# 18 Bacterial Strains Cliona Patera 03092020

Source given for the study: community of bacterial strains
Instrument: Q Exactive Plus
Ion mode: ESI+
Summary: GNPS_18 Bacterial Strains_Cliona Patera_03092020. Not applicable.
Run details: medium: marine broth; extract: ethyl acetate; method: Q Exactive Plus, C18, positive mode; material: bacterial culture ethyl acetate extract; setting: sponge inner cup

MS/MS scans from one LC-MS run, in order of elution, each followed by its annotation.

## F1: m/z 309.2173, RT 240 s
strong (>30%): 126.0549 [C6H8NO2+] 143.0816 [C6H11N2O2+] 86.0600 [C4H8NO+] 196.1695 [C12H22NO+]
medium (5-30%): 69.0699 [C5H9+] 224.1646 [C13H22NO2+ (loss of C4H7NO)] 83.0855 [C6H11+] 149.1326 [C11H17+] 309.2137 93.0700 [C7H9+] 111.0804 [C7H11O+] 55.0545 [C4H7+] 167.1432 [C11H19O+] 107.0855 [C8H11+] 69.0335 [C4H5O+] 81.0698 [C6H9+] 112.0757 [C6H10NO+] 57.0701 [C4H9+]
weak (<5%): 95.0856 [C7H11+] 98.0600 [C5H8NO+] 121.1009 97.1012
Which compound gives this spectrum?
Ion formula C17H29N2O3+; adduct and structure open. Class: Carboxylic acids and derivatives. Confidence 0.95.

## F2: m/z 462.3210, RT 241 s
strong (>30%): 90.0551 [C3H8NO2+] 337.2530 [C24H33O+] 444.3106 [C27H42NO4+ (loss of H2O)] 355.2638 [C24H35O2+] 426.3000 [C27H40NO3+ (loss of 2 H2O)]
medium (5-30%): 319.2427 [C24H31+] 213.1637 [C16H21+] 412.2848 [C26H38NO3+ (loss of CH6O2)] 159.1169 [C12H15+] 95.0856 [C7H11+] 107.0855 [C8H11+] 133.1011 [C10H13+] 119.0856 [C9H11+] 145.1013 [C11H13+] 199.1481 [C15H19+] 93.0699 [C7H9+] 211.1483 [C16H19+] 121.1012 [C9H13+] 81.0699 [C6H9+] 227.1790 [C17H23+] 172.0969 [C8H14NO3+] 147.1169 [C11H15+]
What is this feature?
C27H44NO5+; most likely C27H43NO5 as [M+H]+. No structure assigned. Confidence 0.80.

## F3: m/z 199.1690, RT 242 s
strong (>30%): 69.0700 [C5H9+] 125.0025 83.0855 [C6H11+] 97.1013 [C7H13+] 55.0545 [C4H7+] 158.0031 74.0964 111.1168 [C8H15+ (loss of C4H8O2)] 106.9920 176.0135
medium (5-30%): 121.1012 [C9H13+ (loss of C3H10O2)] 81.0699 [C6H9+] 97.0077 93.0700 [C7H9+] 57.0702 [C4H9+] 95.0857 [C7H11+] 107.0857 [C8H11+ (loss of C4H12O2)] 139.1118 [C9H15O+ (loss of C3H8O)] 97.0649 [C6H9O+] 100.0758 199.1693 [C12H23O2+ (precursor)] 153.1641 [C11H21+ (loss of CH2O2)]
Identity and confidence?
C12H23O2+; most likely C12H22O2 as [M+H]+. No structure assigned. Confidence 0.94.

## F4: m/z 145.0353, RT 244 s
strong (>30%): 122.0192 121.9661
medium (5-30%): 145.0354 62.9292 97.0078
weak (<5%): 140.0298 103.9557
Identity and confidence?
No confident match or formula.

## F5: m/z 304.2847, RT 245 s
strong (>30%): 304.2848 [C17H38NO3+ (precursor)] 256.2634 [C16H34NO+ (loss of CH4O2)]
medium (5-30%): 88.0757 [C4H10NO+] 74.0600 [C3H8NO+] 56.0498 [C3H6N+] 122.0811 [C4H12NO3+] 58.0654 [C3H8N+] 57.0702 [C4H9+] 118.0861 [C5H12NO2+]
weak (<5%): 71.0855 [C5H11+] 286.2737 [C17H36NO2+ (loss of H2O)] 113.0595 [C6H9O2+] 81.0699 [C6H9+] 60.0446 [C2H6NO+] 69.0698 [C5H9+] 86.0600 [C4H8NO+] 55.0545 85.1013
Annotation?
Ion formula C17H38NO3+; adduct and structure open. Class: Organonitrogen compounds. Confidence 0.98.

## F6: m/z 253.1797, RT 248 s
strong (>30%): 253.1797 [C15H25O3+ (precursor)] 221.1538 [C14H21O2+ (loss of CH4O)] 81.0699 [C6H9+] 95.0856 [C7H11+] 197.1172 [C11H17O3+ (loss of C4H8)] 193.1585 [C13H21O+ (loss of C2H4O2)] 119.0855 [C9H11+] 235.1692 [C15H23O2+ (loss of H2O)] 57.0702 [C4H9+] 69.0700 [C5H9+] 67.0544 [C5H7+] 175.1481 [C13H19+ (loss of C2H6O3)] 133.1011 [C10H13+] 109.1012 [C8H13+] 93.0700 [C7H9+] 107.0856 [C8H11+] 85.0648 [C5H9O+]
medium (5-30%): 225.1851 [C14H25O2+ (loss of CO)] 137.0961 [C9H13O+] 55.0546 [C4H7+] 71.0492 [C4H7O+] 141.0546 [C7H9O3+]
Annotation?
Ion formula C15H25O3+; adduct and structure open. Confidence 1.00.

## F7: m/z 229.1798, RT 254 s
strong (>30%): 95.0856 [C7H11+] 81.0699 [C6H9+] 215.1645 109.1011 [C8H13+] 151.1482 [C11H19+ (loss of C2H6O3)]
medium (5-30%): 57.0338 [C3H5O+] 85.0648 [C5H9O+] 161.1326 [C12H17+ (loss of CH8O3)] 69.0700 [C5H9+] 57.0702 [C4H9+] 83.0855 [C6H11+] 67.0543 [C5H7+] 71.0492 [C4H7O+] 55.0545 [C4H7+] 133.1012 [C10H13+ (loss of C3H12O3)] 119.0856 [C9H11+] 121.1012 [C9H13+] 97.1013 [C7H13+] 107.0856 [C8H11+] 93.0700 [C7H9+] 105.0699 [C8H9+] 169.1588
What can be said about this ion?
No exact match. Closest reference: FA 18:1;O2 ([M+H-H2O]+ 297.2424), shifted by -68.0626 (-C5H8). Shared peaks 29, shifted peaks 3. That gives C13H25O3+. The scaffold is a hypothesis.

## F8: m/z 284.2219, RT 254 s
strong (>30%): 86.0600 [C4H8NO+] 101.0599 [C5H9O2+] 118.0862 [C5H12NO2+] 284.2213 [C16H30NO3+ (precursor)] 69.0699 [C5H9+]
medium (5-30%): 83.0855 [C6H11+] 130.0498 149.1326 167.1430 89.0598 93.0700 [C7H9+] 100.0757 [C5H10NO+] 59.0495 [C3H7O+] 107.0856 [C8H11+] 111.0802 81.0699 [C6H9+] 55.0545 [C4H7+] 144.0656 133.0858 57.0702 [C4H9+] 121.1011 95.0857 [C7H11+]
What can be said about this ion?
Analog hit: Val-C10:0 | CCCCCCCCCC(=O)NC(C(=O)O)C(C)C | [M+H]+ | delta +12.0000 | +C. 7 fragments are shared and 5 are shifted. So [M+H]+ of C16H29NO3. Treat the relationship as a lead only.

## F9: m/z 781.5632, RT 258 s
strong (>30%): 355.2635 [C24H35O2+] 337.2530 [C24H33O+]
medium (5-30%): 373.2740 [C24H37O3+] 319.2425 [C24H31+] 213.1639 [C16H21+] 159.1170 [C12H15+] 107.0856 [C8H11+] 145.1014 [C11H13+] 133.1011 [C10H13+] 147.1169 [C11H15+]
weak (<5%): 121.1012 [C9H13+] 119.0855 [C9H11+] 95.0856 [C7H11+] 135.1167 [C10H15+] 93.0701 211.1484 81.0699 227.1795 105.0699 173.1324 161.1327 285.2207
Annotation?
Ion formula C48H77O8+; adduct and structure open. Confidence 1.00.
Ranked candidates for C24H38O4 [2M+H]+: Apocholic acid, CC(CCC(=O)O)C1CCC2=C3CCC4CC(O)CCC4(C)C3CC(O)C21C: 30%; 7alpha,12alpha-Dihydroxy-5beta-chol-3-en-24-oic Acid, CC(CCC(=O)O)C1CCC2C3C(O)CC4C=CCCC4(C)C3CC(O)C12C: 4%; none of these: 66%

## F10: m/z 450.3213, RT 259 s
strong (>30%): 60.0447 355.2639 [C24H35O2+ (loss of C2H9NO3)] 337.2533 [C24H33O+]
medium (5-30%): 373.2744 [C24H37O3+ (loss of C2H7NO2)] 319.2428 [C24H31+] 213.1638 [C16H21+] 159.1171 [C12H15+] 107.0858 [C8H11+] 133.1014 [C10H13+] 147.1168 [C11H15+] 121.1014 [C9H13+] 81.0699 [C6H9+] 93.0701 [C7H9+] 95.0856 [C7H11+] 119.0857 [C9H11+]
weak (<5%): 145.1019 [C11H13+] 227.1791 [C17H23+] 135.1171 [C10H15+] 157.1015 [C12H13+] 161.1323 [C12H17+] 199.1485 [C15H19+] 285.2218 [C20H29O+]
Best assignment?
Best ion formula, uncertain: C26H44NO5+. Class: Steroids and steroid derivatives. Confidence 0.78.

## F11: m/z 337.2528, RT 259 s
strong (>30%): 337.2525 [C24H33O+ (precursor)]
medium (5-30%): 319.2430 [C24H31+ (loss of H2O)] 213.1639 [C16H21+] 211.1484 [C16H19+] 121.1012 [C9H13+] 159.1172 [C12H15+] 267.2108 [C20H27+ (loss of C4H6O)] 95.0856 [C7H11+] 157.1015 [C12H13+] 81.0699 [C6H9+] 107.0856 [C8H11+] 223.1487 [C17H19+] 93.0700 [C7H9+] 119.0857 [C9H11+] 227.1439 [C16H19O+] 171.1170 [C13H15+] 225.1640 [C17H21+] 109.1013 [C8H13+] 145.1014 [C11H13+] 241.1588 [C17H21O+ (loss of C7H12)] 185.1324 [C14H17+] 279.2111 [C21H27+ (loss of C3H6O)]
Best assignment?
Ion formula C24H33O+; adduct and structure open. Confidence 0.99. Possibly an in-source product of F9.

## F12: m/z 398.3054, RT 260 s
strong (>30%): 357.2791 [C24H37O2+ (loss of C2H3N)] 339.2685 [C24H35O+ (loss of C2H5NO)]
medium (5-30%): 81.0699 [C6H9+] 95.0857 [C7H11+] 107.0856 [C8H11+] 135.1169 [C10H15+] 215.1799 [C16H23+] 195.1376 [C12H19O2+] 133.1014 [C10H13+] 321.2576 [C24H33+ (loss of C2H7NO2)] 175.1480 [C13H19+] 93.0701 [C7H9+] 121.1012 [C9H13+] 229.1959 [C17H25+] 149.1324 [C11H17+] 109.1012 [C8H13+] 189.1638 [C14H21+] 243.2115 [C18H27+] 161.1327 [C12H17+] 119.0856 [C9H11+] 147.1172 [C11H15+] 203.1797 [C15H23+]
What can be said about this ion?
Best ion formula, uncertain: C26H40NO2+. Confidence 0.65.

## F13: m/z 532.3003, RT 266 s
strong (>30%): 475.2427 [C21H41NaO8P+ (loss of C3H7N)] 457.2321 [C21H39NaO7P+ (loss of C3H9NO)]
medium (5-30%): 377.2663 [C21H38NaO4+] 195.0028 [C3H9NaO6P+] 120.9661 395.2765 [C21H40NaO5+] 176.9921 [C3H7NaO5P+] 439.2220
weak (<5%): 81.0698 95.0855 67.0543
What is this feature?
C24H48NNaO8P+; most likely C24H48NO8P as [M+Na]+. No structure assigned. Class: Glycerophospholipids. Confidence 0.99.
Ranked candidates for C24H48NO8P [M+Na]+: CCCCCCC(O)CC=CCCCCCCCC(=O)OCC(O)COP(=O)(O)OCCNC (in silico): 18%; none of these: 82%

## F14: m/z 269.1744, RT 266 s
strong (>30%): 181.1586 [C12H21O+ (loss of C3H4O3)] 111.0440 [C6H7O2+] 255.1589 [C14H23O4+ (loss of CH2)] 95.0855 [C7H11+] 251.2005 237.1485 [C14H21O3+ (loss of CH4O)] 81.0698 [C6H9+] 83.0491 [C5H7O+] 209.1537 [C13H21O2+ (loss of C2H4O2)] 121.1011 [C9H13+] 93.0700 [C7H9+] 67.0543 [C5H7+]
medium (5-30%): 107.0855 [C8H11+] 163.1483 [C12H19+] 97.0648 [C6H9O+] 109.1011 [C8H13+] 69.0699 [C5H9+] 149.1327 [C11H17+] 57.0701 [C4H9+] 79.0542 [C6H7+] 191.1429 [C13H19O+ (loss of C2H6O3)] 83.0855 [C6H11+]
Best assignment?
Ion formula C15H25O4+; adduct and structure open. Confidence 1.00.

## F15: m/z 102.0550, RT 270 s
strong (>30%): 102.0551 [C4H8NO2+ (precursor)] 84.0444 [C4H6NO+ (loss of H2O)] 56.9651
medium (5-30%): 88.0232 79.0178 74.0964 85.0285 [C4H5O2+ (loss of NH3)]
weak (<5%): 56.0497 [C3H6N+ (loss of CH2O2)] 60.0445 [C2H6NO+ (loss of C2H2O)] 58.0654 57.0701
Best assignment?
C4H8NO2+; most likely C4H7NO2 as [M+H]+. No structure assigned. Confidence 0.96.
Ranked candidates: 3-iminobutanoic acid, CC(=N)CC(=O)O as [M+H]+: 6%; .gamma.-Amino-.beta.-hydroxybutyric acid, NCC(O)CC(=O)O as [M+H-H2O]+: 5%; O=C1CC(O)CN1 as [M+H]+: 4%; none of these: 85%

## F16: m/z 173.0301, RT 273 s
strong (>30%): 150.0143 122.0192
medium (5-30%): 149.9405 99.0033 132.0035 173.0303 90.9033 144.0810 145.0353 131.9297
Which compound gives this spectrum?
No confident match or formula.

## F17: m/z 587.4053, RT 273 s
strong (>30%): 86.0964 [C5H12N+] 440.3522 [C29H46NO2+]
medium (5-30%): 468.3472 [C30H46NO3+] 337.2529 [C24H33O+] 102.0551 [C4H8NO2+] 422.3415 [C29H44NO+] 355.2632 [C24H35O2+]
weak (<5%): 215.1397 486.3571
What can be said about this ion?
Ion formula C34H55N2O6+; adduct and structure open. Confidence 0.99.

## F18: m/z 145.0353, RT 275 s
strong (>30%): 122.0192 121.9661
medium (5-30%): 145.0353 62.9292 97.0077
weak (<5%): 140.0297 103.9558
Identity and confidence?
Unassigned.

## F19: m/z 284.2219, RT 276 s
strong (>30%): 153.1275 [C10H17O+] 86.0964 [C5H12N+] 69.0699 [C5H9+] 55.0181 [C3H3O+]
medium (5-30%): 83.0855 [C6H11+] 238.2165 [C15H28NO+ (loss of CH2O2)] 55.0545 [C4H7+] 107.0854 [C8H11+] 93.0700 [C7H9+] 89.0597 135.1166 [C10H15+] 97.0648 [C6H9O+] 67.0543 [C5H7+] 95.0856 [C7H11+] 81.0699 [C6H9+]
weak (<5%): 57.0700 [C4H9+] 109.1011 [C8H13+] 79.0542 [C6H7+] 235.1694 [C15H23O2+ (loss of CH7NO)] 130.0652 [C9H8N+] 266.2183 133.0858
Which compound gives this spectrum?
C16H30NO3+; most likely C16H29NO3 as [M+H]+. No structure assigned. Class: Carboxylic acids and derivatives. Confidence 0.97.

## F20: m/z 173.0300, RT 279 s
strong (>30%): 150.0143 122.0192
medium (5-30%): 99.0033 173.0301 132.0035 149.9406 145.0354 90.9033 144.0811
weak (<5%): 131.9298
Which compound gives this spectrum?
Unknown.

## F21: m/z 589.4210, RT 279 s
strong (>30%): 86.0964 [C5H12N+] 424.3574 [C29H46NO+]
medium (5-30%): 452.3523 [C30H46NO2+] 339.2687 [C24H35O+] 321.2583 [C24H33+] 102.0550 [C4H8NO2+] 470.3619 [C30H48NO3+] 215.1395 [C10H19N2O3+] 170.1177 [C9H16NO2+] 553.3990 [C34H53N2O4+ (loss of 2 H2O)] 442.3670 [C29H48NO2+] 295.2424 [C22H31+] 88.1121 [C5H14N+]
weak (<5%): 168.1381 211.1480
Identity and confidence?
Ion formula C34H57N2O6+; adduct and structure open. Class: Steroids and steroid derivatives. Confidence 1.00.

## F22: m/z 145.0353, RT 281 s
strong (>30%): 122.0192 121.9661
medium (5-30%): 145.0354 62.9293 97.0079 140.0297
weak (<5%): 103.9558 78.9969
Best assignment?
Not annotated.

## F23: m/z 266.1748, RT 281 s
strong (>30%): 266.1750 [C15H24NO3+ (precursor)] 151.0629 [C8H9NO2+•] 166.0863 [C9H12NO2+]
medium (5-30%): 153.1275 [C10H17O+] 225.1487 [C13H21O3+ (loss of C2H3N)]
weak (<5%): 148.0758 [C9H10NO+] 86.0964 [C5H12N+] 69.0699 [C5H9+] 134.0597 [C8H8NO+] 55.0182 [C3H3O+] 150.0552 83.0856 238.2165
Annotation?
C15H24NO3+; most likely C15H23NO3 as [M+H]+. No structure assigned. Confidence 0.96.
Ranked candidates for C15H23NO3 [M+H]+: 2-butoxyethyl 4-(dimethylamino)benzoate, CCCCOCCOC(=O)c1ccc(N(C)C)cc1: 46%; 6-hydroxyhexyl 4-(dimethylamino)benzoate, CN(C)c1ccc(C(=O)OCCCCCCO)cc1: 23%; none of these: 31%

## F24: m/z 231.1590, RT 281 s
strong (>30%): 135.1167 [C10H15+ (loss of C2H8O4)] 153.1275 [C10H17O+ (loss of C2H6O3)] 69.0699 [C5H9+] 231.1590 [C12H23O4+ (precursor)]
medium (5-30%): 107.0855 [C8H11+] 97.0650 [C6H9O+] 93.0700 [C7H9+] 113.9637 163.1120 [C11H15O+ (loss of CH8O3)] 95.0856 [C7H11+] 81.0699 [C6H9+] 83.0855 [C6H11+] 131.9742 121.1011 [C9H13+] 67.0543 [C5H7+] 55.0545 [C4H7+] 79.0542 [C6H7+] 145.1015 [C11H13+ (loss of CH10O4)] 111.1170 [C8H15+] 109.1011 [C8H13+] 57.0702 [C4H9+] 55.0181 [C3H3O+]
What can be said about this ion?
Ion formula C12H23O4+; adduct and structure open. Confidence 1.00.

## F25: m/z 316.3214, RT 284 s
strong (>30%): 316.3214 [C19H42NO2+ (precursor)] 106.0863
medium (5-30%): 57.0702 [C4H9+] 88.0757 267.1953 71.0856 [C5H11+] 70.0652 85.1012 [C6H13+] 249.1849
weak (<5%): 239.2001 188.1153 81.0700 [C6H9+] 69.0699 [C5H9+] 187.1117 95.0855 [C7H11+] 93.0699 [C7H9+] 270.1787 83.0854 [C6H11+] 102.0915 107.0856 [C8H11+] 109.1006 [C8H13+] 67.0542 [C5H7+]
Best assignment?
Ion formula C19H42NO2+; adduct and structure open. Confidence 1.00.
